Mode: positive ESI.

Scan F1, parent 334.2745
71.0863: 165 C5H11+
72.0451: 207 C3H6NO+
81.0706: 113 C6H9+
95.0861: 175 C7H11+
99.0810: 142 C6H11O+
107.0859: 90 C8H11+
109.1016: 123 C8H13+
114.0917: 173 C6H12NO+
128.1073: 102 C7H14NO+
133.1014: 96 C10H13+
165.1277: 999 C11H17O+
166.1317: 91
173.1328: 112 C13H17+
182.1543: 228 C11H20NO+
191.1433: 130 C13H19O+
220.1697: 89 C14H22NO+
236.2012: 255 C15H26NO+ loss of C6H10O
289.2164: 128 C19H29O2+ loss of C2H7N
What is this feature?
Ion formula probably C21H36NO2+. It comes off at 342 s.

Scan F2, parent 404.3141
71.0863: 28
95.0858: 26
129.0186: 51
149.0237: 22
185.0809: 37
255.2321: 91 C16H31O2+
269.8759: 24
285.8159: 42
318.7908: 46
328.0146: 101
336.8032: 149
342.3280: 36
352.8122: 27
353.8091: 26
358.3086: 999 C22H41NNaO+ loss of CH2O2
359.3118: 183
359.8165: 97
404.3153: 237 C23H43NNaO3+ (precursor)
What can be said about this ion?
The ion is C23H43NNaO3+. Another ion of the same compound would help confirm this. It comes off at 333 s.

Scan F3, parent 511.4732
57.0708: 688 C4H9+
71.0863: 999 C5H11+
83.0497: 39
85.1019: 843 C6H13+
89.0604: 204
95.0861: 40
97.1016: 42 C7H13+
99.1173: 142 C7H15+
101.0602: 479 C5H9O2+
111.0445: 325 C6H7O2+
113.1328: 69 C8H17+
127.1486: 47 C9H19+
129.0549: 721 C6H9O3+
130.0582: 38
133.0861: 150
147.0654: 639 C6H11O4+
148.0688: 35
371.1625: 44
Best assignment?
The ion is C32H63O4+. It comes off at 318 s.

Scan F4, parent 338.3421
57.0708: 419 C4H9+
69.0707: 592 C5H9+
71.0863: 460 C5H11+
81.0706: 441 C6H9+
83.0863: 965 C6H11+
85.1019: 306 C6H13+
95.0861: 671 C7H11+
97.1017: 999 C7H13+
100.0763: 298 C5H10NO+
109.1016: 487 C8H13+
111.1172: 635 C8H15+
114.0918: 437 C6H12NO+
121.1016: 465 C9H13+
123.1171: 293 C9H15+
128.1073: 298 C7H14NO+
135.1171: 557 C10H15+
149.1327: 430 C11H17+
303.3051: 301 C22H39+ loss of H2O + NH3
What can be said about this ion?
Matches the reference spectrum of FA 22:1 amide: C22H43NO, ion [M+H]+. Double-bond position and branching are not determined. Compound class: fatty acid amide. It comes off at 322 s.

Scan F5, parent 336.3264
67.0551: 256 C5H7+
69.0707: 415 C5H9+
81.0706: 737 C6H9+
83.0862: 622 C6H11+
95.0861: 999 C7H11+
97.1017: 658 C7H13+
107.0859: 250 C8H11+
109.1016: 820 C8H13+
111.1172: 337 C8H15+
121.1015: 381 C9H13+
123.1171: 477 C9H15+
133.1014: 278 C10H13+
135.1172: 399 C10H15+
137.1326: 290 C10H17+
149.1327: 262 C11H17+
238.2168: 276 C15H28NO+ loss of C7H14
301.2892: 297 C22H37+ loss of H2O + NH3
319.2998: 610 C22H39O+ loss of NH3
What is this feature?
C22H42NO+; most likely C22H41NO as [M+H]+. No structure assigned. It comes off at 358 s.

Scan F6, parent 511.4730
57.0708: 735 C4H9+
69.0480: 95
71.0863: 999 C5H11+
85.1019: 853 C6H13+
89.0603: 257
99.1175: 188 C7H15+
101.0602: 508 C5H9O2+
111.0444: 446 C6H7O2+
113.1331: 96 C8H17+
129.0550: 737 C6H9O3+
133.0860: 182
147.0653: 521 C6H11O4+
256.2632: 325
283.1700: 173
283.2637: 229 C18H35O2+
336.8028: 112
371.1624: 130
381.8001: 72
What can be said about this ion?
The ion is C32H63O4+. It comes off at 363 s.

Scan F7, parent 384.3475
57.0708: 345 C4H9+
69.0707: 521 C5H9+
71.0863: 355 C5H11+
81.0706: 546 C6H9+
83.0862: 721 C6H11+
95.0861: 703 C7H11+
97.1018: 999 C7H13+
109.1016: 566 C8H13+
111.1173: 733 C8H15+
114.0920: 419 C6H12NO+
121.1017: 419 C9H13+
123.1175: 358 C9H15+
128.1073: 327 C7H14NO+
135.1171: 470 C10H15+
149.1330: 439 C11H17+
303.3047: 453 C22H39+ loss of CH7NO3
324.3268: 900 C21H42NO+ loss of C2H4O2
338.3412: 634
Annotation?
The ion is C23H46NO3+. It comes off at 335 s.

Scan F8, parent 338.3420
57.0707: 393 C4H9+
69.0707: 517 C5H9+
71.0863: 356 C5H11+
81.0706: 472 C6H9+
83.0862: 893 C6H11+
95.0861: 588 C7H11+
97.1017: 999 C7H13+
100.0762: 316 C5H10NO+
109.1016: 469 C8H13+
111.0809: 283 C7H11O+
111.1172: 627 C8H15+
114.0918: 390 C6H12NO+
121.1015: 423 C9H13+
123.1171: 270 C9H15+
135.1171: 553 C10H15+
149.1327: 411 C11H17+
303.3051: 282 C22H39+ loss of H2O + NH3
338.3419: 254 C22H44NO+ (precursor)
Which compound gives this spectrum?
The ion is C22H44NO+. Class: Fatty Acyls. It comes off at 300 s.

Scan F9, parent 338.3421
57.0708: 396 C4H9+
69.0707: 527 C5H9+
71.0863: 383 C5H11+
81.0706: 466 C6H9+
83.0862: 967 C6H11+
85.1018: 300 C6H13+
95.0861: 642 C7H11+
97.1017: 999 C7H13+
100.0762: 306 C5H10NO+
109.1016: 482 C8H13+
111.0809: 296 C7H11O+
111.1172: 511 C8H15+
114.0918: 382 C6H12NO+
121.1015: 416 C9H13+
135.1171: 572 C10H15+
149.1327: 368 C11H17+
303.3049: 295 C22H39+ loss of H2O + NH3
338.3420: 312 C22H44NO+ (precursor)
What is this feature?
C22H43NO, seen as [M+H]+: FA 22:1 amide. Co-elutes with F7, which gives this ion as a fragment: possibly formed in the source. It comes off at 333 s.

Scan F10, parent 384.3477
57.0707: 321 C4H9+
69.0707: 271 C5H9+
71.0864: 324 C5H11+
81.0706: 412 C6H9+
83.0862: 575 C6H11+
95.0860: 544 C7H11+
97.1018: 725 C7H13+
109.1017: 459 C8H13+
111.1173: 470 C8H15+
121.1012: 284 C9H13+
123.1173: 262 C9H15+
135.1169: 422 C10H15+
149.1326: 358 C11H17+
303.3051: 371 C22H39+ loss of CH7NO3
321.3148: 339 C22H41O+ loss of CH5NO2
324.3261: 999 C21H42NO+ loss of C2H4O2
336.8940: 263
338.3427: 432 C22H44NO+ loss of CH2O2
Best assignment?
The ion is C23H46NO3+. It comes off at 303 s.

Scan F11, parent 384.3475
69.0707: 391 C5H9+
71.0864: 408 C5H11+
81.0706: 491 C6H9+
83.0862: 846 C6H11+
95.0862: 714 C7H11+
97.1017: 999 C7H13+
100.0762: 361 C5H10NO+
109.1016: 594 C8H13+
111.1173: 557 C8H15+
114.0918: 428 C6H12NO+
121.1014: 414 C9H13+
123.1172: 354 C9H15+
135.1170: 566 C10H15+
149.1328: 441 C11H17+
303.3044: 592 C22H39+ loss of CH7NO3
321.3163: 509 C22H41O+ loss of CH5NO2
324.3270: 608 C21H42NO+ loss of C2H4O2
338.3420: 727 C22H44NO+ loss of CH2O2
What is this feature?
C23H46NO3+; most likely C23H45NO3 as [M+H]+. No structure assigned. It comes off at 358 s.

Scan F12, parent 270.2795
57.0707: 31 C4H9+
69.0707: 28 C5H9+
71.0864: 26 C5H11+
81.0706: 35 C6H9+
83.0863: 30 C6H11+
95.0862: 51 C7H11+
97.1016: 31 C7H13+
102.0917: 16 C5H12NO+
107.0860: 20 C8H11+
109.1017: 36 C8H13+
121.1016: 29 C9H13+
123.1171: 24 C9H15+
135.1171: 25 C10H15+
149.1324: 18
158.1542: 31 C9H20NO+
240.2325: 15 C15H30NO+ loss of C2H6
251.2010: 17
270.2795: 999 C17H36NO+ (precursor)
Annotation?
Ion formula probably C17H36NO+. It comes off at 357 s.

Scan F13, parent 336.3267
57.0708: 255 C4H9+
67.0551: 310 C5H7+
69.0707: 333 C5H9+
81.0706: 741 C6H9+
83.0863: 491 C6H11+
95.0862: 999 C7H11+
97.1019: 491 C7H13+
107.0859: 225 C8H11+
109.1017: 800 C8H13+
111.1173: 258 C8H15+
121.1016: 286 C9H13+
123.1172: 489 C9H15+
135.1172: 310 C10H15+
137.1326: 215 C10H17+
149.1328: 205 C11H17+
308.9004: 209
319.2999: 307 C22H39O+ loss of NH3
336.3270: 205 C22H42NO+ (precursor)
Best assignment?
C22H42NO+; most likely C22H41NO as [M+H]+. No structure assigned. It comes off at 309 s.

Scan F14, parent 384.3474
57.0707: 428 C4H9+
69.0707: 432 C5H9+
71.0862: 400 C5H11+
81.0706: 552 C6H9+
83.0862: 927 C6H11+
95.0861: 693 C7H11+
97.1017: 999 C7H13+
109.1016: 504 C8H13+
111.1173: 598 C8H15+
114.0915: 444 C6H12NO+
121.1016: 413 C9H13+
135.1171: 582 C10H15+
149.1327: 501 C11H17+
303.3053: 596 C22H39+ loss of CH7NO3
321.3142: 506
324.3264: 804 C21H42NO+ loss of C2H4O2
336.8945: 377
338.3423: 780 C22H44NO+ loss of CH2O2
Best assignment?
C23H46NO3+; most likely C23H45NO3 as [M+H]+. No structure assigned. It comes off at 347 s.

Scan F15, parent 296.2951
57.0707: 79 C4H9+
69.0707: 72 C5H9+
71.0863: 80 C5H11+
81.0706: 78 C6H9+
83.0862: 112 C6H11+
85.1018: 63 C6H13+
95.0861: 105 C7H11+
97.1017: 114 C7H13+
100.0763: 57 C5H10NO+
109.1016: 78 C8H13+
111.1172: 64 C8H15+
114.0917: 84 C6H12NO+
121.1017: 63 C9H13+
128.1073: 83 C7H14NO+
135.1170: 64 C10H15+
149.1327: 61 C11H17+
256.2636: 57 C16H34NO+ loss of C3H4
296.2953: 999 C19H38NO+ (precursor)
What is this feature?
The ion is C19H38NO+. Class: Fatty Acyls. It comes off at 364 s.

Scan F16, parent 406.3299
89.0602: 42
109.1016: 33
149.0236: 71
285.8160: 26
328.0152: 43
336.8028: 77
337.8047: 45
359.8180: 43
360.3240: 999 C22H43NNaO+ loss of CH2O2
361.3269: 188
406.3318: 183 C23H45NNaO3+ (precursor)
Annotation?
The ion is C23H45NNaO3+. Another ion of the same compound would help confirm this. It comes off at 297 s.

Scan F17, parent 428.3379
69.0707: 193 C5H9+
81.0706: 419 C6H9+
83.0862: 419 C6H11+
95.0862: 607 C7H11+
97.1018: 475 C7H13+
109.1016: 617 C8H13+
111.1173: 241 C8H15+
121.1016: 328 C9H13+
123.1172: 421 C9H15+
135.1171: 286 C10H15+
137.1327: 220 C10H17+
149.1328: 203 C11H17+
301.2892: 341 C22H37+
319.2999: 999 C22H39O+
320.3032: 237
324.3265: 263 C21H42NO+
336.3267: 185 C22H42NO+ loss of C2H4O4
338.3416: 167 C22H44NO+ loss of C2H2O4
Best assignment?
The ion is C24H46NO5+. It comes off at 292 s.

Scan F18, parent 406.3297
57.0708: 31
71.0864: 23
89.0604: 26
95.0861: 39
98.1071: 24
105.0705: 22
109.1019: 47 C8H13+
129.0187: 39
149.0235: 60
185.0814: 39
270.0095: 30
328.0144: 40
343.1573: 35
360.3241: 999 C22H43NNaO+ loss of CH2O2
361.3271: 223
384.1617: 73
406.3320: 205 C23H45NNaO3+ (precursor)
Identity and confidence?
The ion is C23H45NNaO3+. Another ion of the same compound would help confirm this. It comes off at 286 s.

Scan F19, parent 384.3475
57.0708: 315 C4H9+
69.0706: 353 C5H9+
71.0864: 354 C5H11+
81.0706: 580 C6H9+
83.0862: 848 C6H11+
95.0862: 627 C7H11+
97.1018: 999 C7H13+
109.1017: 553 C8H13+
111.1173: 577 C8H15+
114.0917: 406 C6H12NO+
135.1170: 443 C10H15+
149.1328: 369 C11H17+
303.3047: 551 C22H39+ loss of CH7NO3
308.9008: 386
321.3156: 398 C22H41O+ loss of CH5NO2
324.3263: 964 C21H42NO+ loss of C2H4O2
338.3424: 671 C22H44NO+ loss of CH2O2
340.2345: 323
Best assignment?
C23H46NO3+; most likely C23H45NO3 as [M+H]+. No structure assigned. It comes off at 324 s.
Chance of each structure for C23H45NO3 [M+H]+: 23-amino-23-oxotricosanoic acid, NC(=O)CCCCCCCCCCCCCCCCCCCCCC(=O)O 0.14; other 0.86

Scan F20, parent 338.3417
57.0708: 399 C4H9+
69.0707: 549 C5H9+
71.0863: 419 C5H11+
81.0706: 447 C6H9+
83.0862: 917 C6H11+
85.1019: 295 C6H13+
95.0861: 592 C7H11+
97.1017: 999 C7H13+
100.0761: 345 C5H10NO+
109.1016: 461 C8H13+
111.0809: 264 C7H11O+
111.1172: 655 C8H15+
114.0918: 457 C6H12NO+
121.1015: 427 C9H13+
128.1073: 286 C7H14NO+
135.1171: 571 C10H15+
149.1326: 432 C11H17+
338.3423: 306 C22H44NO+ (precursor)
Identity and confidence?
The ion is C22H44NO+. Class: Fatty Acyls. It comes off at 367 s.

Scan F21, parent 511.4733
57.0708: 689 C4H9+
71.0864: 999 C5H11+
85.1019: 826 C6H13+
86.1053: 38
89.0601: 120
97.1017: 39
99.1174: 131 C7H15+
101.0602: 483 C5H9O2+
104.1075: 66
105.0705: 42 C8H9+
111.0446: 344 C6H7O2+
111.1174: 39
113.1330: 85 C8H17+
127.1484: 41 C9H19+
129.0549: 758 C6H9O3+
133.0863: 77
147.0654: 663 C6H11O4+
184.0742: 95
Which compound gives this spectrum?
The ion is C32H63O4+. Class: Fatty Acyls. It comes off at 297 s.

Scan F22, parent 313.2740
57.0344: 253 C3H5O+
57.0707: 850 C4H9+
67.0551: 144 C5H7+
69.0706: 184 C5H9+
71.0863: 999 C5H11+
81.0706: 387 C6H9+
83.0862: 379 C6H11+
85.1018: 847 C6H13+
89.0603: 124
95.0861: 689 C7H11+
97.1017: 243 C7H13+
99.1175: 72 C7H15+
103.0758: 120 C5H11O2+
109.1016: 404 C8H13+
123.1171: 203 C9H15+
239.2374: 70 C16H31O+ loss of C3H6O2
257.2480: 171 C16H33O2+ loss of C3H4O
313.2738: 994 C19H37O3+ (precursor)
Annotation?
The ion is C19H37O3+. Class: Glycerolipids. It comes off at 353 s.

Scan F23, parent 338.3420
57.0708: 386 C4H9+
69.0707: 543 C5H9+
71.0863: 419 C5H11+
81.0706: 501 C6H9+
83.0862: 879 C6H11+
85.1019: 267 C6H13+
95.0862: 630 C7H11+
97.1017: 999 C7H13+
109.1017: 459 C8H13+
111.0809: 296 C7H11O+
111.1173: 608 C8H15+
114.0918: 417 C6H12NO+
121.1015: 462 C9H13+
123.1173: 267 C9H15+
135.1171: 565 C10H15+
149.1328: 400 C11H17+
303.3047: 303 C22H39+ loss of H2O + NH3
338.3419: 312 C22H44NO+ (precursor)
What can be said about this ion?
The ion is C22H44NO+. Class: Fatty Acyls. It comes off at 290 s.

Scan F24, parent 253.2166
57.0708: 142 C4H9+
67.0551: 102 C5H7+
69.0707: 174 C5H9+
71.0499: 273 C4H7O+
71.0863: 87 C5H11+
81.0706: 240 C6H9+
83.0862: 181 C6H11+
85.1018: 91 C6H13+
95.0861: 369 C7H11+
97.1018: 120 C7H13+
98.9847: 188
109.1016: 278 C8H13+
119.0859: 48 C9H11+
121.1015: 48 C9H13+
123.1172: 123 C9H15+
133.1015: 53 C10H13+
225.2215: 999 C15H29O+ loss of CO
226.2249: 131
What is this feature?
The ion is C16H29O2+. Class: Fatty Acyls. It comes off at 296 s.

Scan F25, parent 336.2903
71.0863: 212 C5H11+
81.0706: 129 C6H9+
83.0862: 93 C6H11+
95.0861: 191 C7H11+
99.0810: 303 C6H11O+
109.1016: 165 C8H13+
114.0918: 112 C6H12NO+
121.1015: 94 C9H13+
128.1073: 121 C7H14NO+
165.1277: 125 C11H17O+
168.1385: 92 C10H18NO+
175.1485: 96 C13H19+
212.1649: 110 C12H22NO2+
238.2168: 999 C15H28NO+ loss of C6H10O
239.2202: 143
291.2322: 626 C19H31O2+ loss of C2H7N
292.2353: 114
336.2901: 406 C21H38NO2+ (precursor)
Annotation?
C21H38NO2+; most likely C21H37NO2 as [M+H]+. No structure assigned. It comes off at 340 s.

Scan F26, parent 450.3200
89.0604: 143
218.0602: 129
232.0764: 164
246.0917: 141
247.0994: 120
260.1083: 107
358.3082: 712 C22H41NNaO+ loss of C2H4O4
359.3109: 151
360.3241: 999 C22H43NNaO+ loss of C2H2O4
361.3259: 179
404.3146: 353 C23H43NNaO3+ loss of CH2O2
421.1357: 167
422.7121: 240
423.1342: 141
426.1396: 133
428.1403: 154
446.1506: 170
450.3204: 799 C24H45NNaO5+ (precursor)
Best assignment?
The ion is C24H45NNaO5+. Another ion of the same compound would help confirm this. It comes off at 305 s.

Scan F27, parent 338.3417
57.0708: 379 C4H9+
69.0707: 549 C5H9+
71.0863: 401 C5H11+
81.0706: 448 C6H9+
83.0862: 894 C6H11+
85.1018: 325 C6H13+
95.0861: 566 C7H11+
97.1017: 999 C7H13+
100.0762: 349 C5H10NO+
109.1016: 521 C8H13+
111.0808: 317 C7H11O+
111.1172: 561 C8H15+
114.0917: 387 C6H12NO+
121.1016: 473 C9H13+
123.1171: 317 C9H15+
135.1169: 541 C10H15+
149.1326: 415 C11H17+
303.3047: 338 C22H39+ loss of H2O + NH3
Which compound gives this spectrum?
The ion is C22H44NO+. Class: Fatty Acyls. It comes off at 355 s.

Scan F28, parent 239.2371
55.0551: 102 C4H7+
57.0708: 906 C4H9+
58.0741: 39
67.0550: 295 C5H7+
69.0707: 243 C5H9+
71.0863: 839 C5H11+
72.0896: 36
81.0706: 537 C6H9+
83.0862: 418 C6H11+
85.0654: 52 C5H9O+
85.1018: 539 C6H13+
95.0861: 999 C7H11+
96.0894: 63
97.1017: 217 C7H13+
99.0810: 33
109.1016: 464 C8H13+
123.1172: 130 C9H15+
137.1322: 30
What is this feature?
The ion is C16H31O+. Class: Fatty Acyls. It comes off at 353 s.

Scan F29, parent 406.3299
57.0707: 37
85.1019: 27
89.0603: 87
133.0865: 40
149.0231: 31
328.0149: 42
330.0123: 28
360.3240: 999 C22H43NNaO+ loss of CH2O2
361.3274: 166
406.3305: 212 C23H45NNaO3+ (precursor)
Annotation?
The ion is C23H45NNaO3+. Another ion of the same compound would help confirm this. It comes off at 319 s.

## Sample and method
Instrument: Q Exactive Plus
Run type: pooled QC
Study: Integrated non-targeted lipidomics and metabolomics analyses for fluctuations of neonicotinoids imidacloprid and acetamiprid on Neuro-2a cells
Tags: imidacloprid, acetamiprid, Neuro-2a cells, lipidomics, metabolomics
